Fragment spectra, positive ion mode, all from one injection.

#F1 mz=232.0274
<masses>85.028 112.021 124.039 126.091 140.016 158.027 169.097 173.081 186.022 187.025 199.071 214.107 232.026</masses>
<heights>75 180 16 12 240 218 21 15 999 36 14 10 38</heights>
<ann>"C4H5O2+ loss of C4H5NO3S" "C5H6NS+ loss of C3H4O5" "" "" "C6H6NOS+ loss of C2H4O4" "C6H8NO2S+ loss of C2H2O3" "" "" "C7H8NO3S+ loss of CH2O2" "" "" "" "C8H10NO5S+ (precursor)"</ann>
Assignment: C8H10NO5S+; most likely C8H9NO5S as [M+H]+. No structure assigned. Observed at 24 s.
Chance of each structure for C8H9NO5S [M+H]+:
- O=C(O)C1CSC2(C(=O)O)CCC(=O)N12 (0.38)
- none of these (0.62)

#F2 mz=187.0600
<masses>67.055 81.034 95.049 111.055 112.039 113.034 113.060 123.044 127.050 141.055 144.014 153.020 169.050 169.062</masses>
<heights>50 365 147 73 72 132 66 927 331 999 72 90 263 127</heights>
<ann>"C5H7+ loss of C3H4O5" "C5H5O+ loss of C3H6O4" "C6H7O+ loss of C2H4O4" "" "" "" "C6H9O2+ loss of C2H2O3" "C7H7O2+ loss of CH2O2 + H2O" "" "C7H9O3+ loss of CH2O2" "" "" "C8H9O4+ loss of H2O" ""</ann>
Assignment: C8H11O5+; most likely C8H10O5 as [M+H]+. No structure assigned. Observed at 29 s.

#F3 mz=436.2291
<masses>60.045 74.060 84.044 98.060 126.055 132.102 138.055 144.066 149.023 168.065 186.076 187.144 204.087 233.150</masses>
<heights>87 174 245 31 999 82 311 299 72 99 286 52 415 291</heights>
<ann>"C2H6NO+" "C3H8NO+" "C4H6NO+" "" "C6H8NO2+" "C6H14NO2+" "C7H8NO2+" "C6H10NO3+" "C8H5O3+" "C8H10NO3+" "C8H12NO4+" "C9H19N2O2+" "C8H14NO5+" "C10H21N2O4+"</ann>
Assignment: C18H34N3O9+; most likely C18H33N3O9 as [M+H]+. No structure assigned. Likely class: Organooxygen compounds. Observed at 40 s.
Chance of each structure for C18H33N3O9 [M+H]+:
- CC(=O)NC1C(OC(C)C(N)C(=O)NC(CC(C)C)C(=O)O)OC(CO)C(O)C1O (in silico) (0.10)
- CCC(C)C(NC(=O)C(N)C(C)OC1OC(CO)C(O)C(O)C1NC(C)=O)C(=O)O (in silico) (0.06)
- none of these (0.84)

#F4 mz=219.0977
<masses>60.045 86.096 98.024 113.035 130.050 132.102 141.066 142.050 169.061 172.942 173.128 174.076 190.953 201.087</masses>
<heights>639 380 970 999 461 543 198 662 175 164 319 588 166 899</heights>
<ann>"C2H6NO+ loss of C6H9NO4" "C5H12N+ loss of C3H3NO5" "C4H4NO2+ loss of C4H11NO3" "C4H5N2O2+ loss of C4H10O3" "C5H8NO3+ loss of C3H7NO2" "C6H14NO2+ loss of C2HNO3" "C6H9N2O2+ loss of C2H6O3" "C6H8NO3+ loss of C2H7NO2" "C7H9N2O3+ loss of CH6O2" "" "" "C7H12NO4+ loss of CH3NO" "" "C8H13N2O4+ loss of H2O"</ann>
Assignment: C8H15N2O5+; most likely C8H14N2O5 as [M+H]+. No structure assigned. Observed at 35 s.

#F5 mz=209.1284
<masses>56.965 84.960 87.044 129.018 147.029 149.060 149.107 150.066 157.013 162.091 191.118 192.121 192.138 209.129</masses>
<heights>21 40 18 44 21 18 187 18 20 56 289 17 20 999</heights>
<ann>"" "" "C4H7O2+ loss of C7H10N2" "" "" "C9H9O2+ loss of C2H8N2" "C9H13N2+ loss of C2H4O2" "" "" "C10H12NO+ loss of CH5NO" "C11H15N2O+ loss of H2O" "" "" "C11H17N2O2+ (precursor)"</ann>
Assignment: Ion formula C11H17N2O2+; adduct and structure open. Observed at 42 s.

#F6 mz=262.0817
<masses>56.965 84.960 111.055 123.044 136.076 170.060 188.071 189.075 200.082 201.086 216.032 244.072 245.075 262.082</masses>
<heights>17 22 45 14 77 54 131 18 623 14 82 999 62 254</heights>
<ann>"" "" "C5H7N2O+ loss of C7H5NO3" "" "C8H10NO+ loss of C4H2N2O3" "C11H8NO+ loss of CH4N2O3" "C11H10NO2+ loss of CH2N2O2" "" "C11H10N3O+ loss of CH2O3" "" "" "C12H10N3O3+ loss of H2O" "" "C12H12N3O4+ (precursor)"</ann>
Assignment: C12H12N3O4+; most likely C12H11N3O4 as [M+H]+. No structure assigned. Observed at 87 s.
Chance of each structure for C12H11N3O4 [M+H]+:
- 5-nitro-3-nitroso-6,7,8,9-tetrahydro-1H-benzo[g]indol-2-ol, O=Nc1c(O)[nH]c2c3c(c([N+](=O)[O-])cc12)CCCC3 (0.34)
- Cn1c(=O)[nH]c(=O)c2c(C(=O)O)c3c(nc21)CCC3 (0.05)
- Cn1c(C(=O)O)c(NC=O)c(=O)n1-c1ccccc1 (in silico) (0.03)
- none of these (0.58)

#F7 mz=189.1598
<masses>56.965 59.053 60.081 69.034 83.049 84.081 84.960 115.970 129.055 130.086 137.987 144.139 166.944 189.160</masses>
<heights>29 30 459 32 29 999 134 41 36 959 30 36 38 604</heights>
<ann>"" "" "C3H10N+ loss of C6H11NO2" "" "" "C5H10N+ loss of C4H11NO2" "" "" "" "C6H12NO2+ loss of C3H9N" "" "" "" "C9H21N2O2+ (precursor)"</ann>
Assignment: Ion formula C9H21N2O2+; adduct and structure open. Likely class: Carboxylic acids and derivatives. Observed at 66 s.

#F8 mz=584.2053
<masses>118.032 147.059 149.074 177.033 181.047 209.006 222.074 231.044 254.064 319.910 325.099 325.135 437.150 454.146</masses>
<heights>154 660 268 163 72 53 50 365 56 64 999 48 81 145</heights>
<ann>"C4H8NOS+" "C5H11N2OS+" "C5H13N2OS+" "" "" "" "" "" "" "" "" "" "" "C20H28N3O5S2+ loss of CH10N2O5"</ann>
Assignment: C21H38N5O10S2+; most likely C21H37N5O10S2 as [M+H]+. No structure assigned. Observed at 82 s.
Chance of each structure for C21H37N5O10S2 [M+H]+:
- CC(C)(CO)C(O)C(=O)NCCC(=O)NCCSSCC(NC(=O)CCC(N)C(=O)O)C(=O)NCC(=O)O (in silico) (0.20)
- none of these (0.80)

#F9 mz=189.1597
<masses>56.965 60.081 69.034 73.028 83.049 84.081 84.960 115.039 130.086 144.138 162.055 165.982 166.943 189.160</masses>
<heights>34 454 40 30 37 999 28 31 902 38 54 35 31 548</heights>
<ann>"" "C3H10N+ loss of C6H11NO2" "C4H5O+ loss of C5H16N2O" "" "" "C5H10N+ loss of C4H11NO2" "" "" "C6H12NO2+ loss of C3H9N" "" "" "" "" "C9H21N2O2+ (precursor)"</ann>
Assignment: Ion formula C9H21N2O2+; adduct and structure open. Likely class: Carboxylic acids and derivatives. Observed at 87 s.

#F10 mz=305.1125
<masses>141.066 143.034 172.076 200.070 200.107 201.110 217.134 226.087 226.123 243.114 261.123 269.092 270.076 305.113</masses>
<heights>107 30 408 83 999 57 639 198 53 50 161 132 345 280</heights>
<ann>"C6H9N2O2+ loss of C9H8O3" "" "C11H10NO+ loss of C4H7NO4" "C12H10NO2+ loss of C3H7NO3" "C13H14NO+ loss of C2H3NO4" "" "C13H17N2O+ loss of C2O4" "C14H12NO2+ loss of CH5NO3" "" "C14H15N2O2+ loss of CH2O3" "C14H17N2O3+ loss of CO2" "C15H13N2O3+ loss of 2 H2O" "C15H12NO4+ loss of H2O + NH3" "C15H17N2O5+ (precursor)"</ann>
Assignment: Ion formula C15H17N2O5+; adduct and structure open. Observed at 85 s.

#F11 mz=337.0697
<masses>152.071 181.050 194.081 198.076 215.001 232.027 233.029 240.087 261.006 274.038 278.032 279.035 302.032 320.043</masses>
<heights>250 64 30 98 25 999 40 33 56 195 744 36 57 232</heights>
<ann>"C8H10NO2+ loss of C3H7NO6S" "C9H9O4+ loss of C2H8N2O4S" "" "C9H12NO4+ loss of C2H5NO4S" "" "C8H10NO5S+ loss of C3H7NO3" "" "" "C9H9O7S+ loss of C2H8N2O" "C10H12NO6S+ loss of CH5NO2" "C9H12NO7S+ loss of C2H5NO" "" "C11H12NO7S+ loss of H2O + NH3" "C11H14NO8S+ loss of NH3"</ann>
Assignment: C11H17N2O8S+; most likely C11H13NO8S as [M+NH4]+. No structure assigned. Observed at 35 s.
Chance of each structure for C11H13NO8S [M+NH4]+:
- CC(=O)NC(Cc1ccc(O)c(OS(=O)(=O)O)c1)C(=O)O (in silico) (0.12)
- CC(=O)NC(Cc1ccc(OS(=O)(=O)O)c(O)c1)C(=O)O (in silico) (0.05)
- none of these (0.83)

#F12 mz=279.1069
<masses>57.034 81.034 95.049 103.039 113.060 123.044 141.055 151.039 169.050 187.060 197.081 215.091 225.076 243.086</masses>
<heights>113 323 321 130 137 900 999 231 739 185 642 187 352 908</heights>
<ann>"C3H5O+" "C5H5O+ loss of C6H14O7" "C6H7O+ loss of C5H12O7" "C4H7O3+ loss of C7H12O5" "C6H9O2+ loss of C5H10O6" "C7H7O2+ loss of C4H12O6" "C7H9O3+ loss of C4H10O5" "C8H7O3+ loss of C3H12O5" "C8H9O4+ loss of C3H10O4" "C8H11O5+ loss of C3H8O3" "C10H13O4+ loss of CH6O4" "C10H15O5+ loss of CH2O2 + H2O" "C11H13O5+ loss of 3 H2O" "C11H15O6+ loss of 2 H2O"</ann>
Assignment: C11H19O8+; most likely C11H18O8 as [M+H]+. No structure assigned. Observed at 29 s.

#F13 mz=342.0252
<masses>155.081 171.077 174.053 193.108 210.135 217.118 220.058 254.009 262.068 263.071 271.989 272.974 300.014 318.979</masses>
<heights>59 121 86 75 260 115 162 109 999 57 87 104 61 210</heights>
<ann>"" "" "C8H9NNaO2+ loss of C3H4O6S" "" "" "" "C9H11NNaO4+ loss of C2H2O4S" "C8H9NNaO5S+ loss of C3H4O3" "C11H13NNaO5+ loss of SO3" "" "" "" "C9H11NNaO7S+ loss of C2H2O" ""</ann>
Assignment: C11H13NNaO8S+; most likely C11H13NO8S as [M+Na]+. No structure assigned. Another ion of the same compound would help confirm this. Observed at 34 s.

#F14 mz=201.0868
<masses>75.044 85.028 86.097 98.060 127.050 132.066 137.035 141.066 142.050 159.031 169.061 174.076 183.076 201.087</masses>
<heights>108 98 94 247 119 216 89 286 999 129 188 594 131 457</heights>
<ann>"C3H7O2+ loss of C5H6N2O2" "C4H5O2+ loss of C4H8N2O2" "C5H12N+ loss of C3HNO4" "C5H8NO+ loss of C3H5NO3" "C5H7N2O2+ loss of C3H6O2" "C5H10NO3+ loss of C3H3NO" "C6H5N2O2+ loss of C2H8O2" "C6H9N2O2+ loss of C2H4O2" "C6H8NO3+ loss of C2H5NO" "" "C7H9N2O3+ loss of CH4O" "C7H12NO4+ loss of HCN" "C8H11N2O3+ loss of H2O" "C8H13N2O4+ (precursor)"</ann>
Assignment: Ion formula C8H13N2O4+; adduct and structure open. Observed at 34 s.

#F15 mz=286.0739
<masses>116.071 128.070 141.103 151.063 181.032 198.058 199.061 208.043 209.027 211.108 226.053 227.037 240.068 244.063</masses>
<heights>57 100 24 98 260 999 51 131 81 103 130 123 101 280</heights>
<ann>"C5H10NO2+ loss of C7H6O3S" "C6H10NO2+ loss of C6H6O3S" "" "" "C9H9O2S+ loss of C3H7NO3" "C9H12NO2S+ loss of C3H4O3" "" "C10H10NO2S+ loss of C2H6O3" "C10H9O3S+ loss of C2H7NO2" "" "C10H12NO3S+ loss of C2H4O2" "C10H11O4S+ loss of C2H5NO" "C11H14NO3S+ loss of CH2O2" "C10H14NO4S+ loss of C2H2O"</ann>
Assignment: C12H16NO5S+; most likely C12H15NO5S as [M+H]+. No structure assigned. Observed at 56 s.

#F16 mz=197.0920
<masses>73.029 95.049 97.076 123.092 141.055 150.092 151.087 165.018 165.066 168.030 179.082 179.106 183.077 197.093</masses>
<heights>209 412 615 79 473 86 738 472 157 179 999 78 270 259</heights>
<ann>"C3H5O2+ loss of C6H8N2O" "C6H7O+ loss of C3H6N2O2" "C5H9N2+ loss of C4H4O3" "C7H11N2+ loss of C2H2O3" "C7H9O3+ loss of C2H4N2" "" "C8H11N2O+ loss of CH2O2" "" "C8H9N2O2+ loss of CH4O" "" "C9H11N2O2+ loss of H2O" "" "C8H11N2O3+ loss of CH2" "C9H13N2O3+ (precursor)"</ann>
Assignment: Ion formula C9H13N2O3+; adduct and structure open. Observed at 48 s.

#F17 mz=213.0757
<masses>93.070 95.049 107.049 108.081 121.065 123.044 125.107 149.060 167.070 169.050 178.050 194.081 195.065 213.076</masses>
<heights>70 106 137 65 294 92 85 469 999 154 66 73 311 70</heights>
<ann>"C7H9+ loss of C3H4O5" "C6H7O+ loss of C4H6O4" "C7H7O+ loss of C3H6O4" "" "C8H9O+ loss of C2H4O4" "C7H7O2+ loss of C3H6O3" "" "C9H9O2+ loss of CH2O2 + H2O" "C9H11O3+ loss of CH2O2" "C8H9O4+ loss of C2H4O" "" "" "C10H11O4+ loss of H2O" "C10H13O5+ (precursor)"</ann>
Assignment: C10H13O5+; most likely C10H12O5 as [M+H]+. No structure assigned. Observed at 31 s.

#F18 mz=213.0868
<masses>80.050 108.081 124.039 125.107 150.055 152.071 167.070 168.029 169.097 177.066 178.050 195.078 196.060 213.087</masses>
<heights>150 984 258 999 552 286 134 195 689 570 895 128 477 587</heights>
<ann>"C5H6N+ loss of C4H7NO4" "C7H10N+ loss of C2H3NO4" "C6H6NO2+ loss of C3H7NO2" "C7H13N2+ loss of C2O4" "C8H8NO2+ loss of CH5NO2" "C8H10NO2+ loss of CH3NO2" "" "C7H6NO4+ loss of C2H7N" "C8H13N2O2+ loss of CO2" "C9H9N2O2+ loss of 2 H2O" "C9H8NO3+ loss of H2O + NH3" "C9H11N2O3+ loss of H2O" "C9H10NO4+ loss of NH3" "C9H13N2O4+ (precursor)"</ann>
Assignment: C9H13N2O4+; most likely C9H12N2O4 as [M+H]+. No structure assigned. Observed at 27 s.
Chance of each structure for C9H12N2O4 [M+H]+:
- NCCCc1c(C(=O)O)c[nH]c1C(=O)O (in silico) (0.11)
- 1-amino-3-propylpyrrole-2,4-dicarboxylic acid, CCCc1c(C(=O)O)cn(N)c1C(=O)O (0.03)
- NCCCc1c[nH]c(C(=O)O)c1C(=O)O (in silico) (0.03)
- none of these (0.83)

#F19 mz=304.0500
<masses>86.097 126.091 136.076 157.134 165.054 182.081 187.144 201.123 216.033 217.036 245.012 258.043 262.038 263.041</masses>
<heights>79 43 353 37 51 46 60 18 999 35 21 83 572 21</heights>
<ann>"" "C7H12NO+ loss of C4H2O6S" "C8H10NO+ loss of C3H4O6S" "" "C9H9O3+ loss of C2H5NO4S" "C9H12NO3+ loss of C2H2O4S" "" "" "C8H10NO4S+ loss of C3H4O3" "" "" "C10H12NO5S+ loss of CH2O2" "C9H12NO6S+ loss of C2H2O" ""</ann>
Assignment: C11H14NO7S+; most likely C11H13NO7S as [M+H]+. No structure assigned. Observed at 33 s.
Chance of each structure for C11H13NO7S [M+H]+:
- 2-acetamido-3-(4-sulfooxyphenyl)propanoic acid, CC(=O)NC(Cc1ccc(OS(=O)(=O)O)cc1)C(=O)O (in silico) (0.22)
- none of these (0.78)

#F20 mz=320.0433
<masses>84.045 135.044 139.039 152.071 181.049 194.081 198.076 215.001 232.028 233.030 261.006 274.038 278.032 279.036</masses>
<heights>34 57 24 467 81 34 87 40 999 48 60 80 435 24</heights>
<ann>"" "C8H7O2+ loss of C3H7NO6S" "" "C8H10NO2+ loss of C3H4O6S" "C9H9O4+ loss of C2H5NO4S" "" "C9H12NO4+ loss of C2H2O4S" "C8H7O5S+ loss of C3H7NO3" "C8H10NO5S+ loss of C3H4O3" "" "C9H9O7S+ loss of C2H5NO" "C10H12NO6S+ loss of CH2O2" "C9H12NO7S+ loss of C2H2O" ""</ann>
Assignment: Ion formula C11H14NO8S+; adduct and structure open. Likely class: Carboxylic acids and derivatives. Observed at 32 s.

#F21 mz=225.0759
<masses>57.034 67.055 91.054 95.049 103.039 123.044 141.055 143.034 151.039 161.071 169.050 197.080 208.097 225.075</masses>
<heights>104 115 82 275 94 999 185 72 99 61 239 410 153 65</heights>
<ann>"C3H5O+ loss of C8H8O4" "C5H7+ loss of C6H6O5" "C7H7+ loss of C4H6O5" "C6H7O+ loss of C5H6O4" "C4H7O3+ loss of C7H6O2" "C7H7O2+ loss of C4H6O3" "C7H9O3+ loss of C4H4O2" "C6H7O4+ loss of C5H6O" "C8H7O3+ loss of C3H6O2" "" "C8H9O4+ loss of C3H4O" "C10H13O4+ loss of CO" "" "C11H13O5+ (precursor)"</ann>
Assignment: Ion formula C11H13O5+; adduct and structure open. Observed at 28 s.

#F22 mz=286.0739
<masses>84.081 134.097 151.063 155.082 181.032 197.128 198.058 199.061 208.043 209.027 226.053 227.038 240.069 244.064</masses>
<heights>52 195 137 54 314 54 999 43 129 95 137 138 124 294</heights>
<ann>"C5H10N+" "C9H12N+ loss of C3H4O5S" "C8H9NO2+•" "" "C9H9O2S+ loss of C3H7NO3" "" "C9H12NO2S+ loss of C3H4O3" "" "C10H10NO2S+ loss of C2H6O3" "C10H9O3S+ loss of C2H7NO2" "C10H12NO3S+ loss of C2H4O2" "C10H11O4S+ loss of C2H5NO" "C11H14NO3S+ loss of CH2O2" "C10H14NO4S+ loss of C2H2O"</ann>
Assignment: C12H16NO5S+; most likely C12H15NO5S as [M+H]+. No structure assigned. Observed at 89 s.

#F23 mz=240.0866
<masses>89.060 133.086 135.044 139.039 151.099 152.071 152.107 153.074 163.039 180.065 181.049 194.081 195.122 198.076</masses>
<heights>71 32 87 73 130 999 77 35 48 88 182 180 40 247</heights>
<ann>"" "" "C8H7O2+ loss of C3H7NO3" "C7H7O3+ loss of C4H7NO2" "" "C8H10NO2+ loss of C3H4O3" "" "" "C9H7O3+ loss of C2H7NO2" "C9H10NO3+ loss of C2H4O2" "C9H9O4+ loss of C2H5NO" "C10H12NO3+ loss of CH2O2" "" "C9H12NO4+ loss of C2H2O"</ann>
Assignment: Level 3: C11H13NO5 | [M+H]+ | N-Acetyl-3-hydroxy-L-tyrosine or isomer | CC(=O)NC(Cc1ccc(O)c(O)c1)C(=O)O. Observed at 37 s.

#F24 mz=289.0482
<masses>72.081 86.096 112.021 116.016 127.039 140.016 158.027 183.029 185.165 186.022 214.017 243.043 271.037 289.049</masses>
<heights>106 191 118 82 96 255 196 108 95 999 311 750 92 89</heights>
<ann>"C4H10N+" "" "C5H6NS+ loss of C5H7NO6" "C4H6NOS+ loss of C6H7NO5" "C6H7O3+ loss of C4H6N2O3S" "C6H6NOS+ loss of C4H7NO5" "C6H8NO2S+ loss of C4H5NO4" "C8H7O5+ loss of C2H6N2OS" "" "C7H8NO3S+ loss of C3H5NO3" "C8H8NO4S+ loss of C2H5NO2" "C9H11N2O4S+ loss of CH2O2" "C10H11N2O5S+ loss of H2O" "C10H13N2O6S+ (precursor)"</ann>
Assignment: C10H13N2O6S+; most likely C10H12N2O6S as [M+H]+. No structure assigned. Observed at 33 s.

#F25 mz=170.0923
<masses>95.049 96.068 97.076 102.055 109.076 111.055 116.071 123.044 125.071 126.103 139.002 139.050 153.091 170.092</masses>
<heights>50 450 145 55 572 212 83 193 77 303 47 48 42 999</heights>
<ann>"" "" "C5H9N2+ loss of C2H3NO2" "" "C6H9N2+ loss of CH3NO2" "" "" "" "C6H9N2O+ loss of CH3NO" "C6H12N3+ loss of CO2" "" "" "" "C7H12N3O2+ (precursor)"</ann>
Assignment: C7H11N3O2, [M+H]+: 3-methylhistidine or an isomer (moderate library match). Cn1cncc1CC(N)C(=O)O Could also be 1-Methyl-L-histidine (Cn1cnc(CC(N)C(=O)O)c1). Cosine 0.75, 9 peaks. Observed at 27 s.

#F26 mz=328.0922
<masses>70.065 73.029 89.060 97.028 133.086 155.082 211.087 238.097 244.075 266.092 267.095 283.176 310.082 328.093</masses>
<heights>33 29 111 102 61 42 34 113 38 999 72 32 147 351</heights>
<ann>"" "" "" "C5H5O2+" "" "" "" "C14H12N3O+ loss of C2H2O4" "" "C15H12N3O2+ loss of CH2O3" "" "" "C16H12N3O4+ loss of H2O" "C16H14N3O5+ (precursor)"</ann>
Assignment: C16H14N3O5+; most likely C16H13N3O5 as [M+H]+. No structure assigned. Observed at 37 s.
Chance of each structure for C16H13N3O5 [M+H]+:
- 4-(4-methoxyanilino)-7-nitro-1H-indole-2-carboxylic acid, COc1ccc(Nc2ccc([N+](=O)[O-])c3[nH]c(C(=O)O)cc23)cc1 (0.05)
- CN(C)c1ccc(C2=C(C#N)C(=C(C(=O)O)C(=O)O)NC2=O)cc1 (0.03)
- 4-(3-methoxyanilino)-7-nitro-1H-indole-2-carboxylic acid, COc1cccc(Nc2ccc([N+](=O)[O-])c3[nH]c(C(=O)O)cc23)c1 (0.03)
- none of these (0.89)

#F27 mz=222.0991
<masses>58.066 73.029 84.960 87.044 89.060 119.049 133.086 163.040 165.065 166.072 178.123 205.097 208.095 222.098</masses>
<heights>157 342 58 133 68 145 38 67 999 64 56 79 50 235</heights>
<ann>"C3H8N+ loss of C6H4N4O2" "C3H5O2+ loss of C6H7N5" "" "C4H7O2+ loss of C5H5N5" "" "" "" "" "C6H7N5O+•" "C6H8N5O+ loss of C3H4O" "" "" "" "C9H12N5O2+ (precursor)"</ann>
Assignment: Ion formula C9H12N5O2+; adduct and structure open. Likely class: Pteridines and derivatives. Observed at 78 s.

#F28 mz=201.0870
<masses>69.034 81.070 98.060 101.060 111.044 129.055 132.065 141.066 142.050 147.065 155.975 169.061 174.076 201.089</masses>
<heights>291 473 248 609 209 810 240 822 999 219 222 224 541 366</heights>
<ann>"C4H5O+ loss of C4H8N2O3" "C6H9+ loss of C2H4N2O4" "C5H8NO+ loss of C3H5NO3" "C5H9O2+ loss of C3H4N2O2" "C6H7O2+ loss of C2H6N2O2" "C6H9O3+ loss of C2H4N2O" "C5H10NO3+ loss of C3H3NO" "C6H9N2O2+ loss of C2H4O2" "C6H8NO3+ loss of C2H5NO" "C6H11O4+ loss of C2H2N2" "" "C7H9N2O3+ loss of CH4O" "C7H12NO4+ loss of HCN" "C8H13N2O4+ (precursor)"</ann>
Assignment: Ion formula C8H13N2O4+; adduct and structure open. Observed at 57 s.

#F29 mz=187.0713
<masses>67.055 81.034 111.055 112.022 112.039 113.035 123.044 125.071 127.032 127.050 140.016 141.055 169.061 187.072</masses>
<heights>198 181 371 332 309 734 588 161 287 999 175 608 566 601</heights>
<ann>"C5H7+ loss of C2H4N2O4" "C5H5O+ loss of C2H6N2O3" "C5H7N2O+ loss of C2H4O3" "" "C5H6NO2+ loss of C2H5NO2" "C4H5N2O2+ loss of C3H6O2" "" "C6H9N2O+ loss of CH2O3" "" "C5H7N2O2+ loss of C2H4O2" "" "" "C7H9N2O3+ loss of H2O" "C7H11N2O4+ (precursor)"</ann>
Assignment: C7H11N2O4+; most likely C7H10N2O4 as [M+H]+. No structure assigned. Observed at 34 s.

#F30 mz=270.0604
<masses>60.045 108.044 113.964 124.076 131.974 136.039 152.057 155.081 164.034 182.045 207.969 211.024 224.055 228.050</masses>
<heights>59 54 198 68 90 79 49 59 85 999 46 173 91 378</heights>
<ann>"C2H6NO+" "C6H6NO+ loss of C5H6O6" "" "C7H10NO+ loss of C4H2O6" "" "C7H6NO2+ loss of C4H6O5" "" "" "C8H6NO3+ loss of C3H6O4" "C8H8NO4+ loss of C3H4O3" "" "C9H7O6+ loss of C2H5NO" "C10H10NO5+ loss of CH2O2" "C9H10NO6+ loss of C2H2O"</ann>
Assignment: C11H12NO7+; most likely C11H11NO7 as [M+H]+. No structure assigned. Observed at 26 s.
Chance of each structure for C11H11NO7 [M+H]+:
- CC(=O)NC(Cc1cc(C(=O)O)oc(=O)c1)C(=O)O (in silico) (0.15)
- none of these (0.85)

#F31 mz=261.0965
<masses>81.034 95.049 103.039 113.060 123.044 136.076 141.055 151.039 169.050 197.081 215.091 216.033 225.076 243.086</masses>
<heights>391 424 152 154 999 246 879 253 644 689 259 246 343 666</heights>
<ann>"C5H5O+ loss of C6H12O6" "C6H7O+ loss of C5H10O6" "C4H7O3+ loss of C7H10O4" "C6H9O2+ loss of C5H8O5" "C7H7O2+ loss of C4H10O5" "" "C7H9O3+ loss of C4H8O4" "C8H7O3+ loss of C3H10O4" "C8H9O4+ loss of C3H8O3" "C10H13O4+ loss of CH2O2 + H2O" "C10H15O5+ loss of CH2O2" "" "C11H13O5+ loss of 2 H2O" "C11H15O6+ loss of H2O"</ann>
Assignment: Level 4: C11H17O7+. Observed at 26 s.

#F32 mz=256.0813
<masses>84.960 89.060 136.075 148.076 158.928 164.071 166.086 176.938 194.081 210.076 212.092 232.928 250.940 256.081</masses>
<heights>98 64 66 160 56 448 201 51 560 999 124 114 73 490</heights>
<ann>"" "C4H9O2+ loss of C7H5NO4" "C8H10NO+ loss of C3H4O5" "C9H10NO+ loss of C2H4O5" "" "C9H10NO2+ loss of C2H4O4" "C9H12NO2+ loss of C2H2O4" "" "C10H12NO3+ loss of CH2O3" "C10H12NO4+ loss of CH2O2" "C10H14NO4+ loss of CO2" "" "" "C11H14NO6+ (precursor)"</ann>
Assignment: C11H14NO6+; most likely C11H13NO6 as [M+H]+. No structure assigned. Observed at 88 s.

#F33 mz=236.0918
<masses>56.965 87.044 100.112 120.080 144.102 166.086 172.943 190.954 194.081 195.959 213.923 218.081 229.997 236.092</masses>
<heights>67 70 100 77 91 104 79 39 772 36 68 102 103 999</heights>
<ann>"" "C4H7O2+ loss of C8H7NO2" "" "C8H10N+ loss of C4H4O4" "" "C9H12NO2+ loss of C3H2O2" "" "" "C10H12NO3+ loss of C2H2O" "" "" "C12H12NO3+ loss of H2O" "" "C12H14NO4+ (precursor)"</ann>
Assignment: Ion formula C12H14NO4+; adduct and structure open. Observed at 57 s.

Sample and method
Source given for the study: environmental samples
Mass spectrometer: Q Exactive
Preparation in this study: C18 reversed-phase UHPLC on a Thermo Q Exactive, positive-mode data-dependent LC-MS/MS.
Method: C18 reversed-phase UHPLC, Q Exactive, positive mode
Study: EMP 500 Metabolomics
MassIVE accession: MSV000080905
